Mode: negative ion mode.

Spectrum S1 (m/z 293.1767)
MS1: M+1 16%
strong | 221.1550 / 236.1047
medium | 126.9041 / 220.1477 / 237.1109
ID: Ion formula C17H25O4-; adduct and structure open. Class: Prenol lipids. RT 5.4 min.
Assigned peaks: 220.1477 = C14H20O2-•; 221.1550 = C14H21O2-; 236.1047 = C13H16O4-•

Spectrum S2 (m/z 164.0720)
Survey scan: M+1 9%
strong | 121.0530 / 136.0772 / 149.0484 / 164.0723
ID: Ion C9H10NO2-, likely [M-H]- of C9H11NO2; structure open. RT 5.5 min.
Assigned peaks: 121.0530 = C7H7NO-•; 136.0772 = C8H10NO-; 149.0484 = C8H7NO2-•; 164.0723 = C9H10NO2- (precursor)

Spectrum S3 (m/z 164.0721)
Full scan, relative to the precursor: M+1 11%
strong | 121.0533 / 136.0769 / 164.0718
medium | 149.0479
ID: Ion C9H10NO2-, likely [M-H]- of C9H11NO2; structure open. RT 5.5 min.
Assigned peaks: 121.0533 = C7H7NO-•; 136.0769 = C8H10NO-; 149.0479 = C8H7NO2-•; 164.0718 = C9H10NO2- (precursor)

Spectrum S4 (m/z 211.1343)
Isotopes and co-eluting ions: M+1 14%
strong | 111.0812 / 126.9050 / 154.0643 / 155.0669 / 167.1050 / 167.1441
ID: Ion C12H19O3-, likely [M-H]- of C12H20O3; structure open. RT 6.8 min.
Chance of each structure for C12H20O3 [M-H]-: 0.06 2-tert-butyl-5,5-dimethyl-4-oxohex-2-enoic acid, CC(C)(C)C(=O)C=C(C(=O)O)C(C)(C)C; 0.06 3,3-bis(2-methylpropyl)oxolane-2,5-dione, CC(C)CC1(CC(C)C)CC(=O)OC1=O; 0.06 3,5-ditert-butyl-5-hydroxyfuran-2-one, CC(C)(C)C1=CC(O)(C(C)(C)C)OC1=O; 0.03 3,4-ditert-butyloxolane-2,5-dione, CC(C)(C)C1C(=O)OC(=O)C1C(C)(C)C; 0.79 something else
Assigned peaks: 111.0812 = C7H11O-; 154.0643 = C8H10O3-•; 167.1441 = C11H19O-

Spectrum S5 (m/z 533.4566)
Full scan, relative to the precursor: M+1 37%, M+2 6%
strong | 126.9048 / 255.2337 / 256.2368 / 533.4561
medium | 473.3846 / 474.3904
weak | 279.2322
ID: Ion formula C32H62NaO4-; adduct and structure open. This ion alone may not settle the call. RT 9.0 min.
Assigned peaks: 255.2337 = C16H31O2-; 533.4561 = C32H62NaO4- (precursor)

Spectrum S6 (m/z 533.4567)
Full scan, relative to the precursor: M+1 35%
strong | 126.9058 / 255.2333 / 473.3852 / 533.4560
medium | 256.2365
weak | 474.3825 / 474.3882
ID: Ion formula C32H62NaO4-; adduct and structure open. This ion alone may not settle the call. RT 9.0 min.
Assigned peaks: 255.2333 = C16H31O2-; 533.4560 = C32H62NaO4- (precursor)

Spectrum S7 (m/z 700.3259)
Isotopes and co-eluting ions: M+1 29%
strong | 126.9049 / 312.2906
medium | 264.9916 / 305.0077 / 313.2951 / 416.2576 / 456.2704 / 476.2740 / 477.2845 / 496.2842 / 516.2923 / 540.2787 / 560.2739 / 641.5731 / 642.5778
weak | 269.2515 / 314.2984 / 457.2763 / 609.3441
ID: Level 4: C35H46F3N7O3S | [M-H]-. RT 9.4 min.
Assigned peaks: 312.2906 = C19H38NO2-

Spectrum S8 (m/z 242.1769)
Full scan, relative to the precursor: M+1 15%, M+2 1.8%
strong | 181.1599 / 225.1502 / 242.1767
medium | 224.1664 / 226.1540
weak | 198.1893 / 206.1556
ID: Ion C13H24NO3-, likely [M-H]- of C13H25NO3; structure open. Class: Fatty Acyls. RT 9.6 min.
Chance of each structure for C13H25NO3 [M-H]-: 0.17 13-amino-13-oxotridecanoic acid, NC(=O)CCCCCCCCCCCC(=O)O (in silico); 0.83 something else
Assigned peaks: 181.1599 = C12H21O-; 224.1664 = C13H22NO2-; 225.1502 = C13H21O3-; 242.1767 = C13H24NO3- (precursor)

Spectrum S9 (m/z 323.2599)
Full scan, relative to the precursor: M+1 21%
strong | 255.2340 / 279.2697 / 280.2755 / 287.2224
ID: Ion formula C20H35O3-; adduct and structure open. RT 9.6 min.
Assigned peaks: 255.2340 = C16H31O2-; 279.2697 = C19H35O-

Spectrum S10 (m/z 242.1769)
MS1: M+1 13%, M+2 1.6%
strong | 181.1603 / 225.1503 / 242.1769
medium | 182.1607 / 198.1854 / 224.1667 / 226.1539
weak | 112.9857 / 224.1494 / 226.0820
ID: Ion C13H24NO3-, likely [M-H]- of C13H25NO3; structure open. Class: Fatty Acyls. RT 9.6 min.
Chance of each structure for C13H25NO3 [M-H]-: 0.17 13-amino-13-oxotridecanoic acid, NC(=O)CCCCCCCCCCCC(=O)O (in silico); 0.83 something else
Assigned peaks: 181.1603 = C12H21O-; 224.1667 = C13H22NO2-; 225.1503 = C13H21O3-; 242.1769 = C13H24NO3- (precursor)

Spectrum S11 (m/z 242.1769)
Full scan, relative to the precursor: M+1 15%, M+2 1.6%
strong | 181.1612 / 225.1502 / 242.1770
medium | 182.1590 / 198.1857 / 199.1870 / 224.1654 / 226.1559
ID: Ion C13H24NO3-, likely [M-H]- of C13H25NO3; structure open. Class: Fatty Acyls. RT 9.6 min.
Chance of each structure for C13H25NO3 [M-H]-: 0.17 13-amino-13-oxotridecanoic acid, NC(=O)CCCCCCCCCCCC(=O)O (in silico); 0.83 something else
Assigned peaks: 198.1857 = C12H24NO-; 224.1654 = C13H22NO2-; 225.1502 = C13H21O3-; 242.1770 = C13H24NO3- (precursor)

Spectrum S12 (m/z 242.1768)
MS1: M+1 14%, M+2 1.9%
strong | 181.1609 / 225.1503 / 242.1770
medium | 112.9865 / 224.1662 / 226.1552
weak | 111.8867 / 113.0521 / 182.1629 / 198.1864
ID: Ion C13H24NO3-, likely [M-H]- of C13H25NO3; structure open. Class: Fatty Acyls. RT 9.7 min.
Chance of each structure for C13H25NO3 [M-H]-: 0.18 13-amino-13-oxotridecanoic acid, NC(=O)CCCCCCCCCCCC(=O)O (in silico); 0.82 something else
Assigned peaks: 198.1864 = C12H24NO-; 224.1662 = C13H22NO2-; 225.1503 = C13H21O3-; 242.1770 = C13H24NO3- (precursor)

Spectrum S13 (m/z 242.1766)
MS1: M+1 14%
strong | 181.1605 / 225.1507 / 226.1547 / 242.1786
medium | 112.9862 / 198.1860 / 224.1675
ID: Ion C13H24NO3-, likely [M-H]- of C13H25NO3; structure open. Class: Fatty Acyls. RT 9.7 min.
Chance of each structure for C13H25NO3 [M-H]-: 0.18 13-amino-13-oxotridecanoic acid, NC(=O)CCCCCCCCCCCC(=O)O (in silico); 0.82 something else
Assigned peaks: 181.1605 = C12H21O-; 198.1860 = C12H24NO-; 225.1507 = C13H21O3-; 242.1786 = C13H24NO3- (precursor)

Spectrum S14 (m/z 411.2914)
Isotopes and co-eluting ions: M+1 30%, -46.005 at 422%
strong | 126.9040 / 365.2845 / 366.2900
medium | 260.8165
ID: Ion formula C27H39O3-; adduct and structure open. Class: Steroids and steroid derivatives. RT 10.6 min.
Assigned peaks: 365.2845 = C26H37O-

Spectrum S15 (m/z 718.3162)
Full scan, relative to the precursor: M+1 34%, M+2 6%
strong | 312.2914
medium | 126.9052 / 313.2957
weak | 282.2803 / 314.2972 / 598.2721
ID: C37H42F2N7O6- fits the precursor and fragments; [M-H]- of C37H43F2N7O6. Structure not assigned. RT 10.7 min.

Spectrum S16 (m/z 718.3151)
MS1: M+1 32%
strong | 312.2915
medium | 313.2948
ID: Formula only (level 4): C37H43F2N7O6, [M-H]-. RT 10.9 min.

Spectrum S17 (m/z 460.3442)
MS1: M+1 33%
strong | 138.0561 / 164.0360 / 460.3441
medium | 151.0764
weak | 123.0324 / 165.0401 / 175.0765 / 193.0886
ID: Tentative composition C28H46NO4-. RT 11.3 min.
Chance of each structure for C28H47NO4 [M-H]-: 0.45 CC(=CCOC(=O)CCC1=C(C)C(O)=NC1=O)CCCC(C)CCCC(C)CCCC(C)C; 0.55 something else
Assigned peaks: 138.0561 = C7H8NO2-; 151.0764 = C9H11O2-; 164.0360 = C8H6NO3-; 460.3441 = C28H46NO4- (precursor)

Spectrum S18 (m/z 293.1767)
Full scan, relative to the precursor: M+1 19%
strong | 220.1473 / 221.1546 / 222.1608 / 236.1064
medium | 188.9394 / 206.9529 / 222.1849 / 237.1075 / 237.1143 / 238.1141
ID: Ion C17H25O4-, likely [M-H]- of C17H26O4; structure open. RT 13.7 min.
Chance of each structure for C17H26O4 [M-H]-: 0.33 CC(C)(C)C1=CC(O)(CCC(=O)O)C=C(C(C)(C)C)C1=O; 0.10 2-(3,5-ditert-butyl-4-hydroxyphenoxy)propanoic acid, CC(Oc1cc(C(C)(C)C)c(O)c(C(C)(C)C)c1)C(=O)O; 0.57 something else
Assigned peaks: 220.1473 = C14H20O2-•; 221.1546 = C14H21O2-; 236.1064 = C13H16O4-•; 237.1143 = C13H17O4-

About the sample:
Organism: Asparagopsis taxiformis
Mass spectrometer: Bruker timsTOF
Sampling year: 2023
Material: gametophyte thalli
Time: Spring
This injection: chromatography: Reversed phase; Phenomenex Kinetex C18 (50 x 2.1mm,1.7um); temp: 22
Dataset: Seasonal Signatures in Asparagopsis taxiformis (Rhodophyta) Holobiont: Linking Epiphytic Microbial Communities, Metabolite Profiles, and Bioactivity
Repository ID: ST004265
